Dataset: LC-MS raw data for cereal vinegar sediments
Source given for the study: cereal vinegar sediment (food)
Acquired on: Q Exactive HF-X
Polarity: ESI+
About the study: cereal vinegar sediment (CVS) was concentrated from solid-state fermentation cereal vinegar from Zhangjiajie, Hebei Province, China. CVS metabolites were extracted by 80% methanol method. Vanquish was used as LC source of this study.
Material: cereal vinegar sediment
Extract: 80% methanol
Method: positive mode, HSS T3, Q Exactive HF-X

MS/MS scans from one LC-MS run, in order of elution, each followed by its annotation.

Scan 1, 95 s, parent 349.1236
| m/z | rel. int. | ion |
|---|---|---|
| 98.0607 | 14 | C5H8NO+ |
| 118.0869 | 75 | C5H12NO2+ |
| 144.0661 | 27 | C6H10NO3+ |
| 169.0614 | 19 | C7H9N2O3+ loss of C6H12O6 |
| 186.0766 | 15 | C8H12NO4+ loss of C5H9NO5 |
| 187.0717 | 100 | C7H11N2O4+ loss of C6H10O5 |
| 188.0925 | 15 | C8H14NO4+ loss of C5H7NO5 |
| 199.0719 | 13 | C8H11N2O4+ loss of C5H10O5 |
| 253.0824 | 23 | C11H13N2O5+ loss of C2H8O4 |
| 283.0936 | 46 | C12H15N2O6+ loss of CH6O3 |
| 295.0945 | 18 | C13H15N2O6+ loss of 3 H2O |
| 313.1054 | 20 | C13H17N2O7+ loss of 2 H2O |
| 331.1130 | 24 |  |
| 332.1355 | 19 |  |
-> Ion formula probably C13H21N2O9+. Confidence 0.83.

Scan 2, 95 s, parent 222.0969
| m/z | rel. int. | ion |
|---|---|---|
| 84.0451 | 18 | C4H6NO+ loss of C4H10O5 |
| 102.0556 | 13 | C4H8NO2+ loss of C4H8O4 |
| 126.0554 | 43 | C6H8NO2+ loss of C2H8O4 |
| 130.0503 | 21 | C5H8NO3+ loss of C3H8O3 |
| 130.0867 | 17 | C6H12NO2+ loss of C2H4O4 |
| 138.0554 | 73 | C7H8NO2+ loss of CH8O4 |
| 144.0660 | 23 | C6H10NO3+ loss of C2H6O3 |
| 146.0815 | 9 | C6H12NO3+ loss of C2H4O3 |
| 158.0816 | 16 | C7H12NO3+ loss of CH2O2 + H2O |
| 168.0661 | 19 | C8H10NO3+ loss of 3 H2O |
| 176.0923 | 100 | C7H14NO4+ loss of CH2O2 |
| 186.0767 | 20 | C8H12NO4+ loss of 2 H2O |
| 204.0877 | 23 | C8H14NO5+ loss of H2O |
| 222.0982 | 24 | precursor |
-> C8H16NO6+; most likely C8H15NO6 as [M+H]+. No structure assigned. Confidence 0.98.

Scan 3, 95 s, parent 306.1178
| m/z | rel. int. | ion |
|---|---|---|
| 128.0709 | 2 |  |
| 144.0660 | 8 | C6H10NO3+ loss of C6H10O5 |
| 145.0500 | 3 |  |
| 156.0660 | 4 |  |
| 168.0661 | 6 | C8H10NO3+ loss of C4H10O5 |
| 174.0759 | 3 |  |
| 186.0766 | 10 | C8H12NO4+ loss of C4H8O4 |
| 198.0762 | 2 |  |
| 242.1030 | 8 | C11H16NO5+ loss of CH2O2 + H2O |
| 260.1134 | 13 | C11H18NO6+ loss of CH2O2 |
| 270.0979 | 25 | C12H16NO6+ loss of 2 H2O |
| 288.1086 | 100 | C12H18NO7+ loss of H2O |
| 289.1119 | 3 |  |
| 306.1192 | 40 | precursor |
-> The ion is C12H20NO8+. Confidence 0.98.

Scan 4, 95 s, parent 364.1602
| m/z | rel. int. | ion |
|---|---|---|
| 70.0660 | 6 | C4H8N+ |
| 73.0293 | 10 | C3H5O2+ |
| 128.0714 | 5 | C6H10NO2+ |
| 203.0530 | 13 |  |
| 214.1082 | 30 | C10H16NO4+ loss of C5H10O5 |
| 232.1189 | 77 | C10H18NO5+ loss of C5H8O4 |
| 238.0719 | 16 |  |
| 328.1032 | 9 |  |
| 328.1407 | 10 | C15H22NO7+ loss of 2 H2O |
| 346.1128 | 14 |  |
| 346.1506 | 59 | C15H24NO8+ loss of H2O |
| 347.0966 | 13 |  |
| 347.1502 | 5 |  |
| 364.1610 | 100 | precursor |
-> C15H26NO9+; most likely C15H25NO9 as [M+H]+. No structure assigned. Confidence 0.74.

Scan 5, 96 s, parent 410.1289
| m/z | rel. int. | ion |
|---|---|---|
| 73.0291 | 27 | C3H5O2+ |
| 85.0292 | 23 | C4H5O2+ |
| 97.0292 | 24 | C5H5O2+ |
| 116.0710 | 24 | C5H10NO2+ |
| 127.0396 | 19 | C6H7O3+ |
| 134.0453 | 32 | C4H8NO4+ |
| 182.0816 | 16 | C9H12NO3+ |
| 212.0561 | 34 | C9H10NO5+ loss of C6H14O7 |
| 230.1029 | 34 | C10H16NO5+ loss of C5H8O7 |
| 248.1134 | 95 | C10H18NO6+ loss of C5H6O6 |
| 260.0771 | 100 | C10H14NO7+ loss of C5H10O5 |
| 278.0881 | 74 | C10H16NO8+ loss of C5H8O4 |
| 374.1487 | 18 |  |
| 392.1578 | 52 |  |
-> Ion formula probably C15H24NO12+. Confidence 0.82.

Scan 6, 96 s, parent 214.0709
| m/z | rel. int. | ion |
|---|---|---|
| 97.0291 | 3 |  |
| 124.0758 | 2 |  |
| 142.0500 | 2 |  |
| 143.0580 | 2 |  |
| 154.0865 | 2 |  |
| 166.0869 | 4 |  |
| 168.0658 | 71 | C8H10NO3+ loss of CH2O2 |
| 168.0989 | 2 |  |
| 186.0766 | 10 | C8H12NO4+ loss of CO |
| 196.0608 | 4 | C9H10NO4+ loss of H2O |
| 196.0967 | 3 |  |
| 214.0714 | 100 | precursor |
-> The ion is C9H12NO5+. Confidence 1.00.

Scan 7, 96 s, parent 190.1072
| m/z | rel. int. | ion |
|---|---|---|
| 58.0659 | 1 |  |
| 60.0816 | 39 | C3H10N+ loss of C5H6O4 |
| 74.0608 | 2 | C3H8NO+ loss of C5H8O3 |
| 85.0292 | 11 | C4H5O2+ loss of C4H11NO2 |
| 97.0291 | 2 |  |
| 98.9848 | 1 |  |
| 103.0396 | 1 |  |
| 126.0556 | 1 |  |
| 131.0344 | 12 | C5H7O4+ loss of C3H9N |
| 144.0661 | 4 | C6H10NO3+ loss of C2H6O |
| 144.1024 | 3 | C7H14NO2+ loss of CH2O2 |
| 154.0872 | 1 |  |
| 172.0978 | 2 | C8H14NO3+ loss of H2O |
| 190.1078 | 100 | precursor |
-> The ion is C8H16NO4+. Confidence 1.00.

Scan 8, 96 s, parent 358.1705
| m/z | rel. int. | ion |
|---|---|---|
| 58.0660 | 42 |  |
| 70.0658 | 30 |  |
| 73.0291 | 33 | C3H5O2+ |
| 85.0293 | 83 | C4H5O2+ |
| 97.0291 | 91 | C5H5O2+ |
| 104.0712 | 100 |  |
| 115.0394 | 43 | C5H7O3+ |
| 127.0394 | 43 | C6H7O3+ |
| 133.0499 | 71 | C5H9O4+ |
| 138.0555 | 63 |  |
| 145.0499 | 31 | C6H9O4+ |
| 179.0556 | 33 | C6H11O6+ loss of C7H17NO4 |
| 340.1044 | 44 |  |
| 340.1567 | 52 |  |
-> Ion formula probably C13H28NO10+. Confidence 0.84.

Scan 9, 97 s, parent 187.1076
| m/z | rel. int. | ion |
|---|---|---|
| 95.0610 | 3 | C5H7N2+ loss of C3H8O3 |
| 98.0607 | 1 | C5H8NO+ loss of C3H7NO2 |
| 109.0766 | 14 | C6H9N2+ loss of C2H6O3 |
| 123.0921 | 3 | C7H11N2+ loss of CH2O2 + H2O |
| 125.0714 | 1 | C6H9N2O+ loss of C2H6O2 |
| 139.0593 | 2 |  |
| 139.0869 | 3 | C7H11N2O+ loss of CH4O2 |
| 141.0654 | 1 |  |
| 141.1024 | 2 | C7H13N2O+ loss of CH2O2 |
| 142.0866 | 3 | C7H12NO2+ loss of CH3NO |
| 151.0870 | 11 | C8H11N2O+ loss of 2 H2O |
| 169.0976 | 17 | C8H13N2O2+ loss of H2O |
| 170.0816 | 10 | C8H12NO3+ loss of NH3 |
| 187.1080 | 100 | precursor |
-> C8H15N2O3+; most likely C8H14N2O3 as [M+H]+. No structure assigned. Class: Azoles. Confidence 0.89.

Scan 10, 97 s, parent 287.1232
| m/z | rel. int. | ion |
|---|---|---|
| 81.0342 | 8 | C5H5O+ |
| 99.0447 | 10 | C5H7O2+ loss of C7H12N2O4 |
| 126.0554 | 24 | C6H8NO2+ loss of C6H11NO4 |
| 144.0658 | 11 | C6H10NO3+ loss of C6H9NO3 |
| 156.0656 | 11 | C7H10NO3+ loss of C5H9NO3 |
| 168.0660 | 11 | C8H10NO3+ loss of C4H9NO3 |
| 186.0765 | 100 | C8H12NO4+ loss of C4H7NO2 |
| 197.0924 | 18 | C9H13N2O3+ loss of C3H6O3 |
| 239.1032 | 11 | C11H15N2O4+ loss of CH4O2 |
| 240.0867 | 10 |  |
| 242.1024 | 15 | C11H16NO5+ loss of CH3NO |
| 260.1133 | 22 | C11H18NO6+ loss of HCN |
| 270.0976 | 41 | C12H16NO6+ loss of NH3 |
| 287.1250 | 80 | precursor |
-> The ion is C12H19N2O6+. Class: Carboxylic acids and derivatives. Confidence 0.97.

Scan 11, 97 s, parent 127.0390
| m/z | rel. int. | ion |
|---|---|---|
| 53.0394 | 8 | C4H5+ loss of C2H2O3 |
| 55.0187 | 5 | C3H3O+ loss of C3H4O2 |
| 57.0344 | 2 |  |
| 69.0342 | 5 | C4H5O+ loss of C2H2O2 |
| 70.0660 | 2 |  |
| 71.0499 | 10 | C4H7O+ loss of C2O2 |
| 81.0342 | 20 | C5H5O+ loss of CH2O2 |
| 81.0455 | 7 |  |
| 82.0659 | 8 |  |
| 99.0447 | 5 | C5H7O2+ loss of CO |
| 100.0763 | 21 |  |
| 109.0290 | 51 | C6H5O2+ loss of H2O |
| 110.0325 | 2 |  |
| 127.0395 | 100 | precursor |
-> The ion is C6H7O3+. Confidence 1.00.

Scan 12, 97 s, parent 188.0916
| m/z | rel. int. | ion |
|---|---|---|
| 112.0762 | 2 |  |
| 124.0762 | 2 |  |
| 142.0867 | 18 | C7H12NO2+ loss of CH2O2 |
| 152.0908 | 1 |  |
| 170.0816 | 60 | C8H12NO3+ loss of H2O |
| 188.0924 | 100 | precursor |
-> The ion is C8H14NO4+. Confidence 1.00.
